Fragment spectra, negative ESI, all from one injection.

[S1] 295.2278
#1 125.0971, 1 = C8H13O- (C10H18O2 lost)
#2 141.1287, 2 = C9H17O- (C9H14O2 lost)
#3 153.1287, 1 = C10H17O- (C8H14O2 lost)
#4 155.8038, 1
#5 169.1235, 3 = C10H17O2- (C8H14O lost)
#6 197.1180, 3 = C11H17O3- (C7H14 lost)
#7 199.9427, 1
#8 277.2178, 13 = C18H29O2- (H2O lost)
#9 279.7937, 1
#10 295.2281, 100 = C18H31O3- precursor
Assignment: Ion formula C18H31O3-; adduct and structure open. Energy setting: 27.5.

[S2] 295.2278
#1 59.0139, 2 = C2H3O2-
#2 76.0249, 1
#3 113.0972, 2 = C7H13O- (C11H18O2 lost)
#4 117.0218, 1
#5 179.1433, 2 = C12H19O- (C6H12O2 lost)
#6 189.0322, 1
#7 195.1391, 24 = C12H19O2- (C6H12O lost)
#8 216.8702, 1
#9 277.2173, 24 = C18H29O2- (H2O lost)
#10 295.2280, 100 = C18H31O3- precursor
Assignment: Ion formula C18H31O3-; adduct and structure open. Energy setting: 27.5.

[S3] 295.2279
#1 59.0139, 7 = C2H3O2-
#2 113.0968, 1 = C7H13O- (C11H18O2 lost)
#3 155.1069, 2 = C9H15O2- (C9H16O lost)
#4 157.0865, 1 = C8H13O3- (C10H18 lost)
#5 183.1028, 16 = C10H15O3- (C8H16 lost)
#6 183.1389, 7 = C11H19O2- (C7H12O lost)
#7 195.1389, 13 = C12H19O2- (C6H12O lost)
#8 277.1809, 12
#9 277.2172, 17 = C18H29O2- (H2O lost)
#10 295.2277, 100 = C18H31O3- precursor
Assignment: Ion formula C18H31O3-; adduct and structure open. Energy setting: 27.5.

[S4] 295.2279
#1 54.9779, 1
#2 59.0140, 2
#3 59.9057, 1
#4 105.9987, 1
#5 157.0869, 40 = C8H13O3- (C10H18 lost)
#6 195.1391, 12 = C12H19O2- (C6H12O lost)
#7 213.7592, 1
#8 222.2050, 1
#9 277.2172, 54 = C18H29O2- (H2O lost)
#10 295.2281, 100 = C18H31O3- precursor
Assignment: Ion formula C18H31O3-; adduct and structure open. Class: Fatty Acyls. Energy setting: 27.5.

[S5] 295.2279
#1 59.0137, 2
#2 77.8712, 1
#3 80.0955, 1
#4 107.8462, 1
#5 191.1448, 1
#6 209.1548, 61 = C13H21O2- (C5H10O lost)
#7 223.1710, 15 = C14H23O2- (C4H8O lost)
#8 233.2261, 2
#9 277.2175, 80 = C18H29O2- (H2O lost)
#10 295.2278, 100 = C18H31O3- precursor
Assignment: Ion formula C18H31O3-; adduct and structure open. Class: Fatty Acyls. Energy setting: 27.5.

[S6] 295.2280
#1 59.0138, 1 = C2H3O2-
#2 113.0978, 1
#3 155.1442, 4 = C10H19O- (C8H12O2 lost)
#4 171.1027, 17 = C9H15O3- (C9H16 lost)
#5 183.1022, 1 = C10H15O3- (C8H16 lost)
#6 195.1393, 8 = C12H19O2- (C6H12O lost)
#7 251.2375, 3 = C17H31O- (CO2 lost)
#8 277.1867, 1
#9 277.2175, 29 = C18H29O2- (H2O lost)
#10 295.2281, 100 = C18H31O3- precursor
Assignment: Ion formula C18H31O3-; adduct and structure open. Energy setting: 27.5.

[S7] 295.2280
#1 52.0359, 1
#2 59.0137, 5 = C2H3O2-
#3 96.0003, 1
#4 113.0971, 2 = C7H13O- (C11H18O2 lost)
#5 195.1392, 18 = C12H19O2- (C6H12O lost)
#6 251.2008, 1 = C16H27O2- (C2H4O lost)
#7 265.0512, 2
#8 277.2171, 24 = C18H29O2- (H2O lost)
#9 280.0746, 2
#10 295.2280, 100 = C18H31O3- precursor
Assignment: Ion formula C18H31O3-; adduct and structure open. Class: Fatty Acyls. Energy setting: 27.5.

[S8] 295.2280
#1 52.0359, 1
#2 59.0137, 5 = C2H3O2-
#3 96.0003, 1
#4 113.0971, 2 = C7H13O- (C11H18O2 lost)
#5 195.1392, 18 = C12H19O2- (C6H12O lost)
#6 251.2008, 1 = C16H27O2- (C2H4O lost)
#7 265.0512, 2
#8 277.2171, 24 = C18H29O2- (H2O lost)
#9 280.0746, 2
#10 295.2280, 100 = C18H31O3- precursor
Assignment: Ion formula C18H31O3-; adduct and structure open. Energy setting: 27.5.

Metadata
Source given for the study: Coptis chinensis
Acquired on: Q Exactive
Dataset: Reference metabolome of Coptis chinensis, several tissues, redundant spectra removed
